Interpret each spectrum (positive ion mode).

add_spectrum(spectrum="S1", ce=27.5, charge="1+", precursorMz=667.2969, peak_list={337.1180: (999, "C19H17N2O4+"), 452.2183: (626, "C25H30N3O5+"), 279.1125: (553, "C17H15N2O2+"), 309.1235: (515, "C18H17N2O3+"), 510.2233: (480, "C27H32N3O7+"), 478.1972: (452, "C26H28N3O6+"), 311.1386: (349, "C18H19N2O3+"), 164.0705: (338, "C9H10NO2+"), 338.1259: (307, "C19H18N2O4+•"), 265.1335: (297, "C17H17N2O+"), 339.1340: (288, "C19H19N2O4+"), 297.1234: (279, "C17H17N2O3+"), 635.2718: (277, "C33H39N4O9+ loss of CH4O"), 310.1304: 241, 369.1447: (215, "C20H21N2O5+"), 263.1181: (209, "C17H15N2O+"), 166.0863: (198, "C9H12NO2+"), 136.0758: (174, "C8H10NO+")})
Result: C34H43N4O10+; most likely C34H42N4O10 as [M+H]+. No structure assigned. (p = 0.95).
Ranked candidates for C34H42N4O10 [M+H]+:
COC(=O)C1C(=O)C2=C(C)C(CC3NC(=O)C(C)=C3CCO)=NC2C1c1[nH]c(CC2NC(=O)C(C(O)CO)=C2C)c(C)c1CCC(=O)O, p=0.15
something else, p=0.85

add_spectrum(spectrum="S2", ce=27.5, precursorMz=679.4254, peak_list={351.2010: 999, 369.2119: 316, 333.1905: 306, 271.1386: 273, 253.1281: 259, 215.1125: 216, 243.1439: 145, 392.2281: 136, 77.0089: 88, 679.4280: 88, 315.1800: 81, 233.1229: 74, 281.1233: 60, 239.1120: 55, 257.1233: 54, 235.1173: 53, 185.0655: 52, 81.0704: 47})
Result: Unassigned.

add_spectrum(spectrum="S3", ce=27.5, charge="1+", precursorMz=684.2487, peak_list={205.0858: (999, "C12H13O3+"), 173.0597: (597, "C11H9O2+"), 167.0702: (539, "C9H11O3+"), 217.0857: (449, "C13H13O3+"), 190.0624: (363, "C11H10O3+•"), 265.1070: (361, "C14H17O5+"), 235.0963: (338, "C13H15O4+"), 145.0649: (321, "C10H9O+"), 85.0290: (294, "C4H5O2+"), 81.0341: (213, "C5H5O+"), 127.0390: (208, "C6H7O3+"), 401.1595: (201, "C22H25O7+"), 100.1125: 160, 383.1484: (155, "C22H23O6+"), 330.1095: (151, "C18H18O6+•"), 117.0700: (138, "C9H9+"), 97.0289: (135, "C5H5O2+"), 109.0286: (133, "C6H5O2+")})
Result: C31H42NO16+; most likely C31H38O16 as [M+NH4]+. No structure assigned. Likely class: Lignan glycosides. (p = 1.00).
Ranked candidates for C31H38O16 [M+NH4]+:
COc1cc(C2OCC3C(c4cc(OC)c(OC5OC(COC(=O)CC(=O)O)C(O)C(O)C5O)c(OC)c4)OCC23)cc(OC)c1O (in silico), p=0.21
something else, p=0.79

add_spectrum(spectrum="S4", ce=27.5, charge="1+", precursorMz=684.2865, peak_list={137.0596: (999, "C8H9O2+"), 311.1273: (468, "C19H19O4+"), 85.0290: (400, "C4H5O2+"), 175.0753: (273, "C11H11O2+"), 251.1064: (248, "C17H15O2+"), 71.0499: (221, "C4H7O+"), 279.1016: (172, "C18H15O3+"), 161.0597: (164, "C10H9O2+"), 323.1273: (154, "C20H19O4+"), 129.0545: (115, "C6H9O3+"), 219.0801: (113, "C16H11O+"), 187.0752: (112, "C12H11O2+"), 93.0703: (101, "C7H9+"), 107.0858: (93, "C8H11+"), 127.0391: (77, "C6H7O3+"), 341.1377: 72, 133.0648: (64, "C9H9O+"), 191.0852: (63, "C15H11+")})
Result: C32H46NO15+; most likely C32H42O15 as [M+NH4]+. No structure assigned. Likely class: 2-arylbenzofuran flavonoids. (p = 0.95).
Ranked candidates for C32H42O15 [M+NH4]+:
COc1cc(C2Oc3c(OC)cc(C=CCOC4OC(COC5OC(C)C(O)C(O)C5O)C(O)C(O)C4O)cc3C2CO)ccc1O (in silico), p=0.06
COc1cc(C2Oc3c(OC)cc(C=CCOC4OC(CO)C(O)C(O)C4O)cc3C2COC2OC(C)C(O)C(O)C2O)ccc1O (in silico), p=0.04
something else, p=0.90

add_spectrum(spectrum="S5", ce=27.5, charge="1+", precursorMz=685.1753, peak_list={207.0651: (999, "C11H11O4+"), 175.0389: (514, "C10H7O3+"), 119.0493: (324, "C8H7O+"), 147.0440: (299, "C9H7O2+"), 91.0547: (229, "C7H7+"), 317.0654: (221, "C16H13O7+"), 351.1074: (71, "C17H19O8+"), 81.0341: 39, 302.0421: 34, 157.0395: 32})
Result: Composition C33H33O16+; not identified further. Likely class: Flavonoids. (p = 1.00).

add_spectrum(spectrum="S6", ce=27.5, charge="1+", precursorMz=685.1755, peak_list={207.0651: (999, "C11H11O4+"), 175.0390: (492, "C10H7O3+"), 119.0493: (347, "C8H7O+"), 147.0440: (296, "C9H7O2+"), 317.0654: (233, "C16H13O7+"), 91.0547: (231, "C7H7+"), 351.1073: (67, "C17H19O8+"), 369.1176: 37, 81.0341: 36})
Result: C33H33O16+; most likely C33H32O16 as [M+H]+. No structure assigned. Likely class: Flavonoids. (p = 0.95).
Ranked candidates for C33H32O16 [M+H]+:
COc1cc(-c2oc3cc(O)cc(O)c3c(=O)c2OC2OC(COC(=O)C=Cc3cc(OC)c(O)c(OC)c3)C(O)C(O)C2O)ccc1O (in silico), p=0.16
something else, p=0.84

add_spectrum(spectrum="S7", ce=27.5, charge="1+", precursorMz=688.2800, peak_list={167.0702: (999, "C9H11O3+"), 405.1905: (321, "C22H29O7+"), 193.0857: (160, "C11H13O3+"), 387.1799: (118, "C22H27O6+"), 355.1536: (117, "C21H23O5+"), 163.0752: (103, "C10H11O2+"), 107.0494: (69, "C7H7O+"), 181.0857: (56, "C10H13O3+"), 161.0597: (53, "C10H9O2+"), 131.0490: (52, "C9H7O+"), 133.0648: (52, "C9H9O+"), 85.0289: (43, "C4H5O2+"), 105.0703: (40, "C8H9+"), 70.0659: 39, 123.0443: 39, 137.0596: 39, 151.0750: 39, 91.0547: 35})
Result: C31H46NO16+; most likely C31H42O16 as [M+NH4]+. No structure assigned. Likely class: Lignan glycosides. (p = 0.99).

add_spectrum(spectrum="S8", ce=27.5, charge="1+", precursorMz=691.3531, peak_list={275.2004: (999, "C18H27O2+"), 81.0705: (953, "C6H9+"), 85.0290: (720, "C4H5O2+"), 367.2475: (689, "C21H35O5+"), 61.0293: (657, "C2H5O2+"), 97.0288: (579, "C5H5O2+"), 67.0550: (410, "C5H7+"), 293.2108: (397, "C18H29O3+"), 349.2373: (349, "C21H33O4+"), 79.0549: (341, "C6H7+"), 91.0396: (329, "C3H7O3+"), 91.0548: (328, "C7H7+"), 105.0702: (322, "C8H9+"), 69.0343: (313, "C4H5O+"), 93.0705: (301, "C7H9+"), 127.0391: (271, "C6H7O3+"), 95.0860: (267, "C7H11+"), 81.0341: (258, "C5H5O+")})
Result: Composition C33H55O15+; not identified further. (p = 0.90).

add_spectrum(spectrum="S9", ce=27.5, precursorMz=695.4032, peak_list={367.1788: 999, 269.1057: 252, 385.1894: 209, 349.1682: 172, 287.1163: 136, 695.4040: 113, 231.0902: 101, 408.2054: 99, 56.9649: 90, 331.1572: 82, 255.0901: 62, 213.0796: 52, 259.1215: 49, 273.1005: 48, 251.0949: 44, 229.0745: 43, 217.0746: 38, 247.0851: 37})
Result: No annotation.

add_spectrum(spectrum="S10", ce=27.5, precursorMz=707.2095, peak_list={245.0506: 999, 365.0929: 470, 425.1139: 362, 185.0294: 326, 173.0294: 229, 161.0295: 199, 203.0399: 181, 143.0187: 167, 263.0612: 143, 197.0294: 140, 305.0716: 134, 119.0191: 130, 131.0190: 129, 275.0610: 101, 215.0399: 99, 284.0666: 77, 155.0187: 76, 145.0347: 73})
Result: No annotation.

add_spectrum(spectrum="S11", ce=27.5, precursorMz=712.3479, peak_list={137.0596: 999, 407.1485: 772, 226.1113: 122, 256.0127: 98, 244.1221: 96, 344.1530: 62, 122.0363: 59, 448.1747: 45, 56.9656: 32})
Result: Not annotated.

add_spectrum(spectrum="S12", ce=27.5, charge="1+", precursorMz=729.2747, peak_list={339.1223: (999, "C20H19O5+"), 153.0545: (737, "C8H9O3+"), 167.0702: (485, "C9H11O3+"), 307.0960: (358, "C19H15O4+"), 351.1223: (353, "C21H19O5+"), 111.0443: (182, "C6H7O2+"), 125.0598: (159, "C7H9O2+"), 341.1378: (125, "C20H21O5+"), 65.0393: (120, "C5H5+"), 251.1063: (115, "C17H15O2+"), 175.0753: (112, "C11H11O2+"), 187.0751: (111, "C12H11O2+"), 110.0365: (104, "C6H6O2+•"), 319.0959: 103, 265.0854: (100, "C17H13O3+"), 219.0803: (99, "C16H11O+"), 264.0776: 99, 276.0773: 95})
Result: Composition C37H45O15+; not identified further. (p = 0.92).

add_spectrum(spectrum="S13", ce=27.5, charge="1+", precursorMz=738.3532, peak_list={81.0705: (999, "C6H9+"), 275.2004: (770, "C18H27O2+"), 541.2641: (712, "C27H41O11+"), 349.2371: (645, "C21H33O4+"), 109.0651: (351, "C7H9O+"), 79.0548: (328, "C6H7+"), 105.0702: (327, "C8H9+"), 293.2108: (317, "C18H29O3+"), 67.0550: (306, "C5H7+"), 91.0547: (269, "C7H7+"), 147.1168: (263, "C11H15+"), 119.0857: (261, "C9H11+"), 93.0703: (250, "C7H9+"), 95.0860: (241, "C7H11+"), 133.1010: (186, "C10H13+"), 107.0858: (184, "C8H11+"), 449.2166: 171, 121.1013: (162, "C9H13+")})
Result: C33H56NO17+; most likely C33H52O17 as [M+NH4]+. No structure assigned. (p = 0.71).

add_spectrum(spectrum="S14", ce=27.5, charge="1+", precursorMz=760.3013, peak_list={205.0858: (999, "C12H13O3+"), 173.0597: (637, "C11H9O2+"), 265.1069: (538, "C14H17O5+"), 217.0857: (424, "C13H13O3+"), 167.0702: (395, "C9H11O3+"), 190.0623: (380, "C11H10O3+•"), 145.0647: (359, "C10H9O+"), 235.0961: (326, "C13H15O4+"), 401.1592: (167, "C22H25O7+"), 117.0701: (154, "C9H9+"), 383.1484: (127, "C22H23O6+"), 81.0341: (101, "C5H5O+"), 107.0495: (81, "C7H7O+"), 85.0289: (73, "C4H5O2+"), 330.1096: 69, 115.0545: (65, "C9H7+"), 203.0699: (65, "C12H11O3+"), 187.0749: (62, "C12H11O2+")})
Result: Level 2: Eleutheroside E | C34H46O18 | [M+NH4]+ | OC1C(Oc2c(OC)cc(C3OCC4C(c5cc(OC)c(OC6OC(CO)C(O)C(O)C6O)c(OC)c5)OCC34)cc2OC)OC(CO)C(O)C1O Stereochemistry is not determined. Compound class: Lignans, neolignans and related compounds / Lignan glycosides.

add_spectrum(spectrum="S15", ce=27.5, charge="1+", precursorMz=764.3116, peak_list={153.0545: (999, "C8H9O3+"), 357.1329: (728, "C20H21O6+"), 325.1067: (554, "C19H17O5+"), 339.1224: (381, "C20H19O5+"), 111.0443: (340, "C6H7O2+"), 125.0598: (259, "C7H9O2+"), 110.0366: (223, "C6H6O2+•"), 65.0394: (196, "C5H5+"), 121.0285: (167, "C7H5O2+"), 167.0703: (155, "C9H11O3+"), 307.0961: (150, "C19H15O4+"), 253.0859: (146, "C16H13O3+"), 247.0965: (142, "C14H15O4+"), 297.1121: (104, "C18H17O4+"), 369.1331: (92, "C21H21O6+"), 137.0597: (69, "C8H9O2+"), 341.1378: (68, "C20H21O5+"), 269.1169: (65, "C17H17O3+")})
Result: C37H50NO16+; most likely C37H46O16 as [M+NH4]+. No structure assigned. (p = 0.95).

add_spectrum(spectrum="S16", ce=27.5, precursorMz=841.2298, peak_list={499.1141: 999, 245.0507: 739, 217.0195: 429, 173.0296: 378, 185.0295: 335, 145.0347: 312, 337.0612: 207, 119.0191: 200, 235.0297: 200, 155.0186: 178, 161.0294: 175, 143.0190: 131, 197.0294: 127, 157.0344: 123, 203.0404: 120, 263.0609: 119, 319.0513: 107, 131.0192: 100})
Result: No confident match or formula.

add_spectrum(spectrum="S17", ce=27.5, charge="1+", precursorMz=846.3018, peak_list={205.0858: (999, "C12H13O3+"), 173.0596: (681, "C11H9O2+"), 265.1069: (598, "C14H17O5+"), 167.0702: (530, "C9H11O3+"), 217.0858: (481, "C13H13O3+"), 145.0647: (398, "C10H9O+"), 190.0623: (397, "C11H10O3+•"), 401.1591: (305, "C22H25O7+"), 235.0962: (298, "C13H15O4+"), 85.0290: (193, "C4H5O2+"), 383.1485: (188, "C22H23O6+"), 330.1094: (169, "C18H18O6+•"), 81.0341: (156, "C5H5O+"), 117.0701: (152, "C9H9+"), 127.0390: (119, "C6H7O3+"), 107.0495: (101, "C7H7O+"), 315.0857: (95, "C17H15O6+"), 97.0288: (92, "C5H5O2+")})
Result: C37H52NO21+; most likely C37H48O21 as [M+NH4]+. No structure assigned. Likely class: Lignan glycosides. (p = 0.99).
Ranked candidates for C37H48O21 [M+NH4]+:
COc1cc(C2OCC3C(c4cc(OC)c(OC5OC(COC(=O)CC(=O)O)C(O)C(O)C5O)c(OC)c4)OCC23)cc(OC)c1OC1OC(CO)C(O)C(O)C1O (in silico), p=0.12
something else, p=0.88

add_spectrum(spectrum="S18", ce=27.5, charge="1+", precursorMz=891.2545, peak_list={317.0653: (999, "C16H13O7+"), 105.0338: (652, "C7H5O+"), 249.0755: (156, "C13H13O5+"), 85.0290: (130, "C4H5O2+"), 81.0341: (104, "C5H5O+"), 302.0419: 99, 267.0860: (92, "C13H15O6+"), 71.0499: (72, "C4H7O+"), 97.0288: (65, "C5H5O2+"), 109.0287: (60, "C6H5O2+"), 127.0390: (55, "C6H7O3+"), 123.0442: (54, "C7H7O2+"), 153.0181: (44, "C7H5O4+"), 69.0342: (43, "C4H5O+"), 95.0496: (41, "C6H7O+"), 285.0391: 36, 318.0692: 36, 359.0752: 35})
Result: Composition C41H47O22+; not identified further. Likely class: Flavonoids. (p = 0.99).

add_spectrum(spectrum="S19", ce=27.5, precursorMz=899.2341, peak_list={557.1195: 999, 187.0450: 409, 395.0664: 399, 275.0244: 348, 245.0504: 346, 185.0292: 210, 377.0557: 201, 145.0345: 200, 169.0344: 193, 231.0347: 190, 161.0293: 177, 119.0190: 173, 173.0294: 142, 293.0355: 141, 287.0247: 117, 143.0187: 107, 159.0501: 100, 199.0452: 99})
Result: No confident match or formula.

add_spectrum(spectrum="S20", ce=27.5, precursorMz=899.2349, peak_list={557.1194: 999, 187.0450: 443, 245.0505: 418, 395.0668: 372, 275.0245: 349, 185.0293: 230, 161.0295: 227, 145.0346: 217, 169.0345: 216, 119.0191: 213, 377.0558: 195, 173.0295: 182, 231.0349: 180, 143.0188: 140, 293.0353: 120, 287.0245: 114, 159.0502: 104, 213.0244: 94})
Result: Not annotated.

add_spectrum(spectrum="S21", ce=27.5, charge="1+", precursorMz=903.2756, peak_list={287.0546: (999, "C15H11O6+"), 449.1075: (292, "C21H21O11+"), 85.0289: (207, "C4H5O2+"), 71.0498: (128, "C4H7O+"), 129.0546: (58, "C6H9O3+"), 83.0497: 33})
Result: Level 2: C39H50O24 | [M+H]+ | CC1OC(OCC2OC(Oc3c(-c4ccc(O)cc4)oc4cc(OC5OC(CO)C(O)C(O)C5OC5OC(C)C(O)C(O)C5O)cc(O)c4c3=O)C(O)C(O)C2O)C(O)C(O)C1O Isomers are not excluded. Belongs to Phenylpropanoids and polyketides > Flavonoids.

add_spectrum(spectrum="S22", ce=27.5, charge="1+", precursorMz=993.2864, peak_list={207.0650: (999, "C11H11O4+"), 175.0388: (470, "C10H7O3+"), 317.0653: (365, "C16H13O7+"), 119.0493: (276, "C8H7O+"), 147.0439: (255, "C9H7O2+"), 91.0547: (177, "C7H7+"), 369.1177: (70, "C17H21O9+"), 351.1071: (43, "C17H19O8+"), 302.0418: 42, 85.0289: (40, "C4H5O2+")})
Result: Composition C45H53O25+; not identified further. Likely class: Flavonoids. (p = 0.99).

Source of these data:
Species named by the depositors: Opuntia dillenii
Instrument: Q Exactive
Dataset: Reference metabolome of Opuntia dillenii, several tissues, redundant spectra removed
